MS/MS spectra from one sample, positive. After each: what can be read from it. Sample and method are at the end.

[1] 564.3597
{"ions": [[59.050, 3], [69.071, 2], [73.029, 3], [73.066, 2, "C4H9O+"], [87.045, 13, "C4H7O2+"], [89.060, 100, "C4H9O2+"], [90.064, 5], [98.985, 2], [105.034, 3], [107.071, 3], [109.102, 2], [113.060, 5], [125.097, 4], [127.112, 5], [131.070, 3, "C6H11O3+"], [133.086, 38], [175.076, 6], [177.112, 3, "C8H17O4+"], [239.128, 3]]}
Interpretation: Level 3: C24H50O13 | [M+NH4]+ | dodecaethylene glycol or isomer | OCCOCCOCCOCCOCCOCCOCCOCCOCCOCCOCCOCCO. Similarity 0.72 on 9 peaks. RT = 167 s

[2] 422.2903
{"ions": [[57.034, 14, "C3H5O+"], [57.071, 20, "C4H9+"], [69.071, 30, "C5H9+"], [71.050, 11, "C4H7O+"], [71.086, 26, "C5H11+"], [81.071, 9, "C6H9+"], [89.060, 9], [95.086, 8, "C7H11+"], [97.065, 25, "C6H9O+"], [99.081, 9, "C6H11O+"], [109.102, 36, "C8H13+"], [111.117, 8, "C8H15+"], [113.060, 30, "C6H9O2+"], [115.076, 15, "C6H11O2+"], [125.096, 17, "C8H13O+"], [126.128, 20], [127.112, 91, "C8H15O+"], [149.023, 100], [150.027, 12], [267.882, 21], [268.891, 21], [285.893, 17]]}
Interpretation: Likely formula C24H36O5 ([M+NH4]+, ion C24H40NO5+). Class: Benzene and substituted derivatives. RT = 186 s

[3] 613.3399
{"ions": [[69.034, 8, "C4H5O+"], [73.047, 5], [87.045, 6, "C4H7O2+"], [89.060, 35, "C4H9O2+ (*CCOCCO)"], [91.058, 21], [113.060, 100, "C6H9O2+"], [133.086, 12], [163.075, 2], [167.056, 5, "C5H11O6+"], [179.107, 4], [181.123, 2], [197.117, 3], [225.112, 10], [239.095, 5, "C12H15O5+"], [241.143, 5], [285.009, 7], [286.010, 4], [287.007, 3], [299.062, 5], [300.062, 3], [301.060, 2], [613.340, 10, "C26H54NaO14+ precursor"]]}
Interpretation: [M+Na]+ of C26H54O14: HO-PEG13-OH, OCCOCCOCCOCCOCCOCCOCCOCCOCCOCCOCCOCCOCCO. Another ion of the same compound would help confirm this. RT = 205 s

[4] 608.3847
{"ions": [[73.029, 3], [73.047, 7], [87.045, 13, "C4H7O2+"], [89.060, 100, "C4H9O2+ (*CCOCCO)"], [90.063, 5], [91.058, 13], [105.034, 4], [113.060, 5, "C6H9O2+"], [131.071, 2], [133.086, 36], [167.056, 6, "C5H11O6+"], [175.075, 8, "C11H11O2+"], [177.091, 2], [177.113, 3], [219.102, 3], [225.043, 3], [239.095, 9], [239.128, 9, "C13H19O4+"], [285.009, 13], [299.061, 7], [355.070, 4], [418.995, 3]]}
Interpretation: [M+NH4]+ of C26H54O14: HO-PEG13-OH, OCCOCCOCCOCCOCCOCCOCCOCCOCCOCCOCCOCCOCCO. RT = 205 s.
Possible structures for C26H54O14 [M+NH4]+ (probability): HO-PEG13-OH, OCCOCCOCCOCCOCCOCCOCCOCCOCCOCCOCCOCCOCCO, p=0.92; not listed, p=0.08

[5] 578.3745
{"ions": [[59.050, 51, "C3H7O+"], [73.029, 9, "C3H5O2+"], [73.066, 4], [83.050, 3], [87.045, 17, "C4H7O2+"], [89.060, 100, "C4H9O2+"], [90.064, 5], [91.058, 6], [101.060, 3], [103.039, 9, "C4H7O3+"], [103.076, 47, "C5H11O2+"], [105.034, 3], [113.060, 9, "C6H9O2+"], [122.081, 7], [129.055, 3], [131.070, 3], [133.086, 37], [147.102, 5, "C7H15O3+"], [167.056, 3], [177.112, 4, "C8H17O4+"], [367.213, 5], [481.262, 4]]}
Interpretation: Likely formula C25H52O13 ([M+NH4]+, ion C25H56NO13+). Class: Organooxygen compounds. RT = 206 s.
Possible structures for C25H52O13 [M+NH4]+ (probability): COCCOCCOCCOCCOCCOCCOCCOCCOCCOCCOCCOCCO, p=0.37; not listed, p=0.63

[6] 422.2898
{"ions": [[57.034, 11, "C3H5O+"], [57.071, 13, "C4H9+"], [69.071, 40, "C5H9+"], [71.050, 7, "C4H7O+"], [71.086, 18, "C5H11+"], [73.029, 7, "C3H5O2+"], [87.045, 8, "C4H7O2+"], [89.060, 31], [109.102, 30, "C8H13+"], [111.117, 13, "C8H15+"], [113.060, 19, "C6H9O2+"], [125.096, 6, "C8H13O+"], [126.128, 8], [127.112, 71, "C8H15O+"], [128.115, 9], [128.144, 6], [129.127, 7, "C8H17O+"], [133.086, 13], [149.023, 100], [150.027, 9], [267.883, 6], [268.891, 21]]}
Interpretation: Likely formula C24H36O5 ([M+NH4]+, ion C24H40NO5+). Class: Benzene and substituted derivatives. RT = 235 s

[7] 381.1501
{"ions": [[69.071, 9, "C5H9+"], [70.066, 24, "C4H8N+"], [72.082, 10, "C4H10N+"], [73.029, 12, "C3H5O2+"], [87.045, 22, "C4H7O2+"], [89.060, 100, "C4H9O2+"], [99.045, 40, "C5H7O2+"], [101.060, 12, "C5H9O2+"], [105.034, 10, "C7H5O+"], [109.102, 9, "C8H13+"], [113.060, 80, "C6H9O2+"], [114.055, 14, "C5H8NO2+"], [114.092, 12, "C6H12NO+"], [127.112, 16, "C8H15O+"], [132.066, 30, "C5H10NO3+"], [133.086, 45], [149.023, 29], [153.091, 23, "C9H13O2+"], [160.060, 34, "C6H10NO4+ (*CCN(CC(=O)O)CC(=O)O)"], [171.138, 8, "C10H19O2+"], [267.883, 35], [285.894, 11]]}
Interpretation: [M+H]+ of C14H24N2O10: EGTA, O=C(O)CN(CCOCCOCCN(CC(=O)O)CC(=O)O)CC(=O)O. RT = 238 s.
Possible structures for C14H24N2O10 [M+H]+ (probability): EGTA, O=C(O)CN(CCOCCOCCN(CC(=O)O)CC(=O)O)CC(=O)O, p=1.00; not listed, p=0.00

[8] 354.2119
{"ions": [[55.019, 4], [59.050, 4, "C3H7O+"], [73.029, 3], [73.047, 3], [87.045, 4, "C4H7O2+"], [89.060, 15, "C4H9O2+"], [91.058, 6], [99.045, 100, "C5H7O2+"], [100.048, 6], [101.060, 5, "C5H9O2+"], [103.076, 3], [113.060, 11, "C6H9O2+"], [114.063, 4], [133.086, 5], [285.009, 4]]}
Interpretation: Likely formula C15H28O8 ([M+NH4]+, ion C15H32NO8+). RT = 241 s.
Possible structures for C15H28O8 [M+NH4]+ (probability): C=CC(=O)OCCOCCOCCOCCOCCOCCO, p=0.31; not listed, p=0.69

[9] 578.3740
{"ions": [[59.050, 45, "C3H7O+"], [73.029, 7, "C3H5O2+"], [73.065, 4], [74.097, 2], [83.050, 4, "C5H7O+"], [87.045, 20, "C4H7O2+"], [89.060, 100, "C4H9O2+"], [90.064, 4], [91.058, 3], [101.060, 4], [103.039, 17, "C4H7O3+"], [103.076, 40, "C5H11O2+"], [104.079, 2], [113.060, 8, "C6H9O2+"], [117.091, 2], [129.055, 4], [131.070, 4], [133.086, 39], [134.089, 3], [147.065, 4, "C6H11O4+"], [147.101, 5, "C7H15O3+"], [177.113, 4, "C8H17O4+"]]}
Interpretation: Likely formula C25H52O13 ([M+NH4]+, ion C25H56NO13+). Class: Organooxygen compounds. RT = 242 s.
Possible structures for C25H52O13 [M+NH4]+ (probability): COCCOCCOCCOCCOCCOCCOCCOCCOCCOCCOCCOCCO, p=0.37; not listed, p=0.63

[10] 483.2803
{"ions": [[69.034, 7, "C4H5O+"], [73.029, 3], [87.045, 4, "C4H7O2+"], [89.060, 23, "C4H9O2+"], [113.060, 100, "C6H9O2+"], [114.063, 6], [133.086, 6], [227.091, 4, "C11H15O5+"], [481.261, 16]]}
Interpretation: Likely formula C22H42O11 ([M+H]+, ion C22H43O11+). RT = 246 s.
Possible structures for C22H42O11 [M+H]+ (probability): C=C(C)C(=O)OCCOCCOCCOCCOCCOCCOCCOCCOCCO, p=0.32; C#COCCOCCOCCOCCOCCOCCOCCOCCOCCOCCO, p=0.03; not listed, p=0.65

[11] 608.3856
{"ions": [[73.029, 2], [73.048, 4], [87.045, 13, "C4H7O2+"], [89.060, 100, "C4H9O2+ (*CCOCCO)"], [90.064, 5], [91.058, 5], [113.060, 6, "C6H9O2+"], [131.070, 2], [133.086, 36], [134.090, 2], [167.056, 2], [175.075, 3], [177.112, 3], [239.095, 4], [285.009, 6], [299.061, 4], [355.069, 3]]}
Interpretation: [M+NH4]+ of C26H54O14: HO-PEG13-OH, OCCOCCOCCOCCOCCOCCOCCOCCOCCOCCOCCOCCOCCO. RT = 250 s.
Possible structures for C26H54O14 [M+NH4]+ (probability): HO-PEG13-OH, OCCOCCOCCOCCOCCOCCOCCOCCOCCOCCOCCOCCOCCO, p=0.95; not listed, p=0.05

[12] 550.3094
{"ions": [[59.050, 2], [73.029, 11, "C3H5O2+"], [73.066, 2], [87.045, 20, "C4H7O2+"], [88.048, 2], [89.060, 100, "C4H9O2+"], [90.064, 16], [99.045, 2], [113.060, 7, "C6H9O2+"], [115.039, 7, "C5H7O3+"], [131.070, 2], [133.086, 27], [134.089, 7], [177.113, 2], [239.095, 3]]}
Interpretation: Likely formula C22H44O14 ([M+NH4]+, ion C22H48NO14+). RT = 252 s

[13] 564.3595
{"ions": [[73.066, 2, "C4H9O+"], [87.045, 11, "C4H7O2+"], [89.060, 100, "C4H9O2+"], [90.064, 5], [133.086, 35], [134.089, 3], [177.112, 4, "C8H17O4+"]]}
Interpretation: Tentative: dodecaethylene glycol (C24H50O13, [M+NH4]+), OCCOCCOCCOCCOCCOCCOCCOCCOCCOCCOCCOCCO, or a close isomer. RT = 254 s

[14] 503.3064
{"ions": [[59.050, 2], [73.029, 10], [73.065, 2], [87.045, 11, "C4H7O2+"], [89.060, 100, "C4H9O2+"], [90.064, 6], [113.060, 17], [114.063, 6], [117.055, 2], [133.086, 29], [177.112, 2, "C8H17O4+"]]}
Interpretation: Formula C22H46O12, ion [M+H]+. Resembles undecaethylene glycol (O(CCOCCOCCOCCOCCO)CCOCCOCCOCCOCCOCCO) but not peak for peak; possibly an isomer. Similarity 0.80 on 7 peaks. RT = 257 s

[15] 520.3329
{"ions": [[59.050, 5], [73.029, 3], [73.048, 8], [87.045, 17, "C4H7O2+"], [89.060, 100, "C4H9O2+"], [90.063, 6], [91.058, 7], [103.076, 4], [105.034, 3], [113.060, 5], [131.070, 3, "C6H11O3+"], [133.086, 35], [134.090, 3], [149.045, 7], [167.056, 13], [175.075, 5], [177.112, 4, "C8H17O4+"], [225.043, 4], [299.062, 23], [300.062, 8], [301.061, 5], [344.977, 5]]}
Interpretation: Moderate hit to undecaethylene glycol, OCCOCCOCCOCCOCCOCCOCCOCCOCCOCCOCCO; C22H46O12 as [M+NH4]+. The formula is firmer than the structure. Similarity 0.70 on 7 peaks. RT = 267 s

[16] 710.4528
{"ions": [[59.050, 28, "C3H7O+"], [73.029, 13, "C3H5O2+"], [73.066, 4], [83.050, 7, "C5H7O+"], [87.045, 20, "C4H7O2+"], [89.060, 100, "C4H9O2+"], [90.064, 5], [101.060, 4], [103.039, 6, "C4H7O3+"], [103.076, 23, "C5H11O2+"], [105.034, 9, "C7H5O+"], [107.071, 5, "C4H11O3+"], [113.060, 31, "C6H9O2+"], [122.081, 12], [131.071, 3], [133.086, 37], [153.055, 6, "C8H9O3+"], [173.060, 5], [177.112, 4, "C8H17O4+"], [239.127, 4, "C13H19O4+"], [277.181, 4, "C17H25O3+"], [367.212, 10, "C20H31O6+"]]}
Interpretation: Likely formula C31H64O16 ([M+NH4]+, ion C31H68NO16+). RT = 281 s.
Possible structures for C31H64O16 [M+NH4]+ (probability): COCCOCCOCCOCCOCCOCCOCCOCCOCCOCCOCCOCCOCCOCCOCCO, p=0.53; not listed, p=0.47

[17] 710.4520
{"ions": [[59.050, 26, "C3H7O+"], [73.029, 15, "C3H5O2+"], [73.066, 4], [87.045, 26, "C4H7O2+"], [89.060, 100, "C4H9O2+"], [90.064, 4], [101.060, 3], [103.039, 33, "C4H7O3+"], [103.076, 23, "C5H11O2+"], [105.034, 5, "C7H5O+"], [107.071, 4], [113.060, 21, "C6H9O2+"], [115.039, 4], [129.055, 5, "C6H9O3+"], [131.071, 5, "C6H11O3+"], [133.086, 35], [147.065, 3], [153.055, 3], [171.065, 4], [173.060, 4], [177.112, 3], [367.211, 4]]}
Interpretation: Likely formula C31H64O16 ([M+NH4]+, ion C31H68NO16+). RT = 303 s.
Possible structures for C31H64O16 [M+NH4]+ (probability): COCCOCCOCCOCCOCCOCCOCCOCCOCCOCCOCCOCCOCCOCCOCCO, p=0.53; not listed, p=0.47

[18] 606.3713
{"ions": [[59.050, 14, "C3H7O+"], [73.029, 5, "C3H5O2+"], [73.065, 3], [87.045, 100, "C4H7O2+"], [88.048, 5], [89.060, 86, "C4H9O2+"], [90.063, 4], [103.076, 10, "C5H11O2+"], [105.034, 6, "C7H5O+"], [113.060, 22, "C6H9O2+"], [129.055, 3], [131.070, 14, "C6H11O3+"], [133.086, 31], [173.060, 7], [175.075, 10, "C11H11O2+"], [176.079, 2], [177.112, 3], [219.101, 4]]}
Interpretation: Likely formula C26H52O14 ([M+NH4]+, ion C26H56NO14+). RT = 316 s.
Possible structures for C26H52O14 [M+NH4]+ (probability): COC(=O)CCOCCOCCOCCOCCOCCOCCOCCOCCOCCOCCOCCO, p=0.27; OCCOCCOCCOCCOCCOCCOC=COCCOCCOCCOCCOCCOCCO (in silico), p=0.04; CC(=O)OCCOCCOCCOCCOCCOCCOCCOCCOCCOCCOCCOCCO (in silico), p=0.03; not listed, p=0.66

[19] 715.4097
{"ions": [[59.050, 18, "C3H7O+"], [73.029, 12, "C3H5O2+"], [87.045, 18, "C4H7O2+"], [89.060, 100, "C4H9O2+"], [105.034, 16, "C7H5O+"], [113.060, 82, "C6H9O2+"], [114.063, 5], [133.086, 38], [149.096, 5, "C10H13O+"], [151.112, 11], [153.091, 5], [173.060, 7], [177.091, 6], [179.107, 18], [195.101, 7], [197.080, 6], [197.117, 21], [239.127, 20], [241.107, 20], [241.143, 29], [371.169, 11], [715.407, 61, "C31H64NaO16+ precursor"]]}
Interpretation: Likely formula C31H64O16 ([M+Na]+, ion C31H64NaO16+). Another ion of the same compound would help confirm this. RT = 324 s

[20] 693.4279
{"ions": [[59.050, 63, "C3H7O+"], [73.029, 6, "C3H5O2+"], [73.066, 4, "C4H9O+"], [83.050, 2], [87.045, 22, "C4H7O2+"], [89.060, 100, "C4H9O2+"], [90.063, 4], [103.076, 47, "C5H11O2+"], [105.034, 5, "C7H5O+"], [113.060, 15, "C6H9O2+"], [117.091, 2], [131.070, 4], [133.086, 28], [147.101, 4], [173.060, 6], [175.075, 6, "C11H11O2+"], [219.101, 3]]}
Interpretation: Composition C31H65O16+; not identified further. Another ion of the same compound would help confirm this. RT = 326 s

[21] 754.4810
{"ions": [[59.050, 79, "C3H7O+"], [60.053, 3], [73.029, 5, "C3H5O2+"], [73.065, 6, "C4H9O+"], [87.045, 20, "C4H7O2+"], [89.060, 100, "C4H9O2+"], [90.063, 4], [103.076, 63, "C5H11O2+"], [104.079, 3], [105.034, 4], [113.060, 15, "C6H9O2+"], [117.091, 4], [131.070, 2], [133.086, 30], [134.089, 2], [147.102, 6, "C7H15O3+"], [173.060, 3], [177.112, 3], [367.211, 3]]}
Interpretation: Likely formula C33H68O17 ([M+NH4]+, ion C33H72NO17+). RT = 330 s.
Possible structures for C33H68O17 [M+NH4]+ (probability): COCCOCCOCCOCCOCCOCCOCCOCCOCCOCCOCCOCCOCCOCCOCCOCCO, p=0.49; OCCCOCCOCCOCCOCCOCCOCCOCCOCCOCCOCCOCCOCCOCCOCCOCCO, p=0.06; not listed, p=0.45

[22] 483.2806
{"ions": [[69.034, 7, "C4H5O+"], [73.029, 3], [80.055, 2], [87.045, 4, "C4H7O2+"], [89.060, 35, "C4H9O2+"], [95.050, 2], [113.060, 100, "C6H9O2+"], [114.063, 7], [133.086, 11], [139.075, 26, "C8H11O2+"], [157.086, 2]]}
Interpretation: Composition C22H43O11+; not identified further. RT = 334 s

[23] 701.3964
{"ions": [[69.034, 6, "C4H5O+"], [73.029, 11, "C3H5O2+"], [87.045, 18, "C4H7O2+"], [89.060, 94, "C4H9O2+"], [90.064, 4], [105.034, 5, "C7H5O+"], [107.086, 7, "C8H11+"], [113.060, 100, "C6H9O2+"], [114.063, 5], [123.081, 6, "C8H11O+"], [125.096, 12, "C8H13O+"], [133.086, 31], [151.075, 5, "C9H11O2+"], [153.091, 8, "C9H13O2+"], [171.102, 4, "C9H15O3+"], [199.097, 11, "C10H15O4+"], [225.112, 10, "C12H17O4+"], [241.107, 27, "C12H17O5+"], [241.143, 5, "C13H21O4+"], [242.110, 5], [243.123, 41, "C12H19O5+"], [244.126, 6]]}
Interpretation: Composition C32H61O16+; not identified further. Another ion of the same compound would help confirm this. RT = 366 s

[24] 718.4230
{"ions": [[69.034, 5, "C4H5O+"], [73.029, 8, "C3H5O2+"], [87.045, 15, "C4H7O2+"], [89.060, 95, "C4H9O2+"], [95.086, 5, "C7H11+"], [107.086, 6, "C8H11+"], [113.060, 100, "C6H9O2+"], [123.081, 10, "C8H11O+"], [125.096, 16, "C8H13O+"], [133.086, 33], [139.075, 6, "C8H11O2+"], [151.075, 10, "C9H11O2+"], [153.091, 11, "C9H13O2+"], [171.102, 8, "C9H15O3+"], [197.081, 12, "C10H13O4+"], [197.116, 5, "C11H17O3+"], [199.096, 22, "C10H15O4+"], [241.107, 56, "C12H17O5+"], [241.142, 7, "C13H21O4+"], [242.110, 9], [243.123, 51, "C12H19O5+"], [244.126, 7]]}
Interpretation: Likely formula C32H60O16 ([M+NH4]+, ion C32H64NO16+). RT = 367 s

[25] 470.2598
{"ions": [[69.034, 4, "C4H5O+"], [73.029, 6, "C3H5O2+"], [74.061, 6], [76.076, 4], [87.045, 8, "C4H7O2+"], [89.060, 42, "C4H9O2+"], [101.060, 4], [103.039, 7, "C4H7O3+"], [105.034, 2], [113.060, 100, "C6H9O2+"], [114.063, 6], [129.055, 8, "C6H9O3+"], [133.086, 14], [153.091, 7, "C9H13O2+"], [173.060, 9]]}
Interpretation: Likely formula C20H36O11 ([M+NH4]+, ion C20H40NO11+). RT = 387 s.
Possible structures for C20H36O11 [M+NH4]+ (probability): C=C(C)C(=O)OCCOCCOCCOCCOCCOCCOCCOCC(=O)O, p=0.23; C=C(C)C(=O)OCCOC(=O)COCCOCCOCCOCCOCCOCCO (in silico), p=0.05; not listed, p=0.72

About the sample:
Organism or sample type: Theonella swinhoei
Instrument: Q Exactive
Study design: Extracts of whole Theonella swinhoei (yellow chemotype) sponge were compared with two Entotheonella-enriched cell fractions obtained by differential centrifugation. The aim is to link the sponge's polyketides and modified peptides to the Entotheonella symbiont.
Run details: strain: yellow chemotype
Study: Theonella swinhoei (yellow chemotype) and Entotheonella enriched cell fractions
